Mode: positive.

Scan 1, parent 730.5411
[293.2266,0.044][C22H29+] [311.2374,0.052][C22H31O+] [385.2744,0.754][C25H37O3+] [695.5034,0.053][C47H67O4+] [713.5140,0.122][C47H69O5+] [730.5408,1.000][C47H72NO5+ precursor].
ID: Lipid: DG 22:6_22:6 (C47H68O5, [M+NH4]+). Chain lengths come from the fragments; sn-positions and double-bond positions are open. RT = 6.9 min

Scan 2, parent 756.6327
[252.2693,0.051][C17H34N+] [264.2692,0.520][C18H34N+] [279.1139,0.052] [280.1188,0.056][C14H18NO5+] [281.1227,0.032] [282.2807,0.061][C18H36NO+] [336.1796,0.050][C18H26NO5+] [337.1846,0.036] [364.2953,0.037] [530.5320,0.043][C36H68NO+] [548.5386,0.259][C36H70NO2+] [558.5646,0.048] [576.5712,0.174][C38H74NO2+] [607.3226,1.000] [607.5508,0.041] [615.5667,0.135] [738.6235,0.430][C44H84NO7+].
ID: Lipid: HexCer 18:1;O2/20:0 (C44H85NO8, [M+H]+). RT = 7.4 min

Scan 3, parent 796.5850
[184.0727,0.035] [632.5699,0.079] [655.5665,1.000][C43H75O4+] [756.5670,0.043] [766.5700,0.035] [773.6544,0.171] [796.5873,0.975][C45H83NO8P+ precursor].
ID: PE 40:4, C45H82NO8P, [M+H]+; phosphatidylethanolamine by its class-specific fragments. Only the total of carbons and double bonds is known. RT = 7.4 min

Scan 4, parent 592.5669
[250.2528,0.048][C17H32N+] [262.2529,0.472][C18H32N+] [280.2641,0.078][C18H34NO+] [512.5068,0.061][C32H66NO3+] [556.5463,0.113][C38H70NO+] [574.5554,1.000][C38H72NO2+] [592.5661,0.294][C38H74NO3+ precursor].
ID: The ion is C38H74NO3+. RT = 7.5 min

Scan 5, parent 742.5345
[164.0083,0.051][C2H8NNaO4P+] [515.4133,0.025] [579.5308,0.084][C35H72NaO4+] [580.5389,0.091] [581.5427,0.064] [582.5460,0.356][C36H72NO4+] [601.5151,0.085][C37H70NaO4+] [627.5325,0.021] [699.4916,0.091][C37H73NaO8P+] [723.5668,0.274] [742.5374,1.000][C39H78NNaO8P+ precursor].
ID: C39H78NNaO8P+; most likely C39H78NO8P as [M+Na]+. No structure assigned. Class: Glycerophospholipids. RT = 7.3 min

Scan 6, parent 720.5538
[253.2527,0.073][C17H33O+] [296.2952,0.060][C19H38NO+] [327.2904,0.062][C20H39O3+] [577.6924,0.050] [579.5348,1.000][C37H71O4+] [580.5443,0.062] [580.9248,0.093] [581.1091,0.246] [581.2946,0.091] [581.4760,0.072] [581.6807,0.033] [720.5547,0.466][C39H79NO8P+ precursor].
ID: PE 34:0, C39H78NO8P, [M+H]+; phosphatidylethanolamine by its class-specific fragments. RT = 7.2 min

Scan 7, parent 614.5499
[250.2536,0.015][C17H32N+] [262.2537,0.161][C18H32N+] [280.2644,0.022][C18H34NO+] [544.5508,0.007] [556.5453,0.029] [574.5576,0.205][C38H72NO2+] [592.5679,0.035] [612.5929,0.008] [614.5477,1.000][C38H73NNaO3+ precursor].
ID: C38H73NNaO3+; most likely C38H73NO3 as [M+Na]+. No structure assigned. RT = 7.5 min

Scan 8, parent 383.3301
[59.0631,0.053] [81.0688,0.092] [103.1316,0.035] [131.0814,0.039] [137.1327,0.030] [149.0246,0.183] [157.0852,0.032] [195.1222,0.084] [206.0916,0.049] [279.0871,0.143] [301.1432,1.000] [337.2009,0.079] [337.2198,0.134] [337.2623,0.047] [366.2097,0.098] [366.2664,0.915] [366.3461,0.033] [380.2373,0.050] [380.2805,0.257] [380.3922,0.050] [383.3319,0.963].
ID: Not annotated. RT = 7.5 min

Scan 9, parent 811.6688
[146.9821,0.049] [184.0740,1.000][C5H15NO4P+] [361.2761,0.199] [392.2948,0.130] [606.5536,0.095] [611.5402,0.083] [627.5342,0.043] [628.5389,0.279] [751.5305,0.043] [752.5436,0.706] [753.5629,0.034] [793.6593,0.040][C47H90N2O5P+] [809.0403,0.061].
ID: C47H92N2O6P+; most likely C47H91N2O6P as [M+H]+. No structure assigned. Class: Sphingolipids. RT = 7.3 min

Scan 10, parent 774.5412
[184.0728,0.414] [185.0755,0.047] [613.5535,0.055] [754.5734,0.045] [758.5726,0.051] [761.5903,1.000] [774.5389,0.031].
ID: Unknown. RT = 7.3 min

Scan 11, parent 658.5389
[293.2274,0.084][C22H29+] [311.2382,0.138][C22H31O+] [313.2743,1.000][C19H37O3+] [385.2755,0.207][C25H37O3+] [605.3222,0.047] [623.5051,0.145][C41H67O4+] [624.6080,0.326] [641.5159,0.230][C41H69O5+] [658.5419,0.904][C41H72NO5+ precursor].
ID: Lipid: DG 16:0_22:6 (C41H68O5, [M+NH4]+). Chain lengths come from the fragments; sn-positions and double-bond positions are open. RT = 7.4 min

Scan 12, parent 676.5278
[266.2835,0.019][C18H36N+] [279.2688,0.023] [285.2432,0.092][C17H33O3+] [301.1411,0.023] [313.2747,0.532][C19H37O3+] [364.2611,0.274][C18H39NO4P+] [392.2933,0.056][C20H43NO4P+] [436.2834,0.032] [535.5079,0.165] [586.5175,0.079] [658.5159,0.021] [676.5297,1.000][C37H75NO7P+ precursor].
ID: C37H74NO7P, [M+H]+: PE O-32:1 or an isomer (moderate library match). Class: ether phosphatidylethanolamine. RT = 7.0 min

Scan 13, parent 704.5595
[294.3158,0.020] [307.2996,0.034][C21H39O+] [313.2736,0.616][C19H37O3+] [392.2927,0.385][C20H43NO4P+] [436.2837,0.057][C21H43NO6P+] [563.5396,0.213][C37H71O3+] [614.5486,0.034] [650.6213,0.054] [675.5613,0.020] [684.5532,0.022] [686.5506,0.030][C39H77NO6P+] [689.5139,0.055] [704.5584,1.000][C39H79NO7P+ precursor].
ID: The ion is C39H79NO7P+. Class: Glycerophospholipids. RT = 7.5 min

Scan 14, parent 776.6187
[184.0728,1.000][C5H15NO4P+] [185.0751,0.032] [385.2733,0.718] [392.2927,0.356] [508.2842,0.058] [605.5493,0.054][C39H73O4+] [613.5545,0.048][C41H73O3+] [633.5685,0.039] [635.5374,0.237][C36H76O6P+] [731.4998,0.045] [733.5104,0.049] [754.5753,0.046] [758.5676,0.077] [761.5922,0.764] [774.1461,0.036] [774.5103,0.046] [774.6529,0.884].
ID: Lipid: PC 35:0 (C43H86NO8P, [M+H]+). RT = 7.3 min

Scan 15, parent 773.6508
[184.0731,0.369][C5H15NO4P+] [264.2696,0.057][C18H34N+] [361.2774,0.029] [363.2891,0.011] [364.2915,0.023] [378.2838,0.014] [389.3045,0.042][C25H41O3+] [406.3045,0.019] [530.5262,0.012] [548.5388,0.040][C36H70NO2+] [558.5574,0.021] [576.5702,0.075][C38H74NO2+] [594.5812,0.012] [607.3152,0.215] [615.5657,0.082] [625.5234,0.012] [625.5504,0.021] [631.5666,0.030] [632.5681,0.354] [651.5369,0.022] [697.4689,0.018] [697.5024,0.012] [707.5054,0.012] [738.6201,0.206][C44H85NO5P+] [756.5790,0.365] [766.5764,0.342] [773.6519,1.000][C44H90N2O6P+ precursor].
ID: Lipid: SM 39:1;O2 (C44H89N2O6P, [M+H]+). RT = 7.4 min

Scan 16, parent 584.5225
[149.0235,0.085] [301.1416,1.000] [311.2581,0.302][C19H35O3+] [313.2743,0.496][C19H37O3+] [549.4879,0.511][C35H65O4+] [567.4982,0.038] [584.5248,0.224][C35H70NO5+ precursor].
ID: Fragments are those of a diacylglycerol. Mass fits DG 16:0_16:1, C35H66O5, as [M+NH4]+. RT = 7.5 min

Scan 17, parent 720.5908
[184.0733,0.239][C5H15NO4P+] [250.2530,0.013][C17H32N+] [262.2530,0.127][C18H32N+] [280.2640,0.018][C18H34NO+] [528.5176,0.014] [546.5259,0.103] [564.5361,0.014][C36H70NO3+] [579.5286,0.007] [718.2949,0.008] [720.5906,1.000][C40H83NO7P+ precursor].
ID: Level 3: PC O-32:0 | C40H82NO7P | [M+H]+. Only the total of carbons and double bonds is known. RT = 6.9 min

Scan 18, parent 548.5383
[252.2694,0.072][C17H34N+] [264.2694,0.661][C18H34N+] [282.2803,0.112][C18H36NO+] [518.5319,0.028][C35H68NO+] [530.5314,0.104][C36H68NO+] [548.5416,1.000][C36H70NO2+ precursor].
ID: The ion is C36H70NO2+. Class: Sphingolipids. RT = 7.4 min

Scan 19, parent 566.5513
[252.2684,0.138][C17H34N+] [264.2682,0.755][C18H34N+] [282.2791,0.212][C18H36NO+] [284.2943,0.038] [518.5295,0.076][C35H68NO+] [530.5302,0.251][C36H68NO+] [548.5397,1.000][C36H70NO2+] [566.5513,0.327][C36H72NO3+ precursor].
ID: Lipid: Cer 18:1;O2/18:0 (C36H71NO3, [M+H]+). RT = 7.3 min

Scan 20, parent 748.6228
[184.0731,0.226][C5H15NO4P+] [313.2734,0.073][C19H37O3+] [392.2918,0.043][C20H43NO4P+] [563.5364,0.034][C37H71O3+] [607.5519,0.008] [665.4609,0.016] [704.5582,0.141][C39H79NO7P+] [725.5285,0.022] [725.5795,0.012] [746.2328,0.007] [748.6194,1.000][C42H87NO7P+ precursor].
ID: ether phosphatidylcholine; PC O-34:0; C42H86NO7P; [M+H]+. Only the total of carbons and double bonds is known. RT = 7.5 min

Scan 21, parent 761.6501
[184.0725,1.000][C5H15NO4P+] [185.0754,0.126] [413.3062,0.040] [578.5783,0.067] [613.5547,0.667] [740.6247,0.259] [754.5704,0.459] [758.5757,0.431].
ID: Level 3: SM 38:0;O2 | C43H89N2O6P | [M+H]+. Sum composition; the individual chains are not resolved. RT = 7.3 min

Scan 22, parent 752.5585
[203.1796,0.040][C15H23+] [269.2270,0.034][C20H29+] [294.3160,0.039][C20H40N+] [307.3004,0.047][C21H39O+] [361.2739,0.743][C23H37O3+] [392.2929,0.548] [466.3298,0.029] [484.2836,0.095][C25H43NO6P+] [611.5406,0.346][C41H71O3+] [734.5496,0.053][C43H77NO6P+] [742.5416,0.032] [750.1603,0.024] [752.5595,1.000][C43H79NO7P+ precursor].
ID: Lipid PE O-38:5 (C43H78NO7P, [M+H]+); chains and positions are not fixed. RT = 7.3 min

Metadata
Organism or sample type: Mus musculus
This injection: material: retinal tissue; genotype: Abca1/Abcg1 double knockout, cone specific; time: 1 year old
Study: Metabolomics Workbench ST000682 - GNPS - Retinal tissue knockout to study efflux of cholesterol (AGCA1/G1 double KO - TY and LysM cre) - part II
Tags: Metabolomics Workbench, ST000682, MS analysis
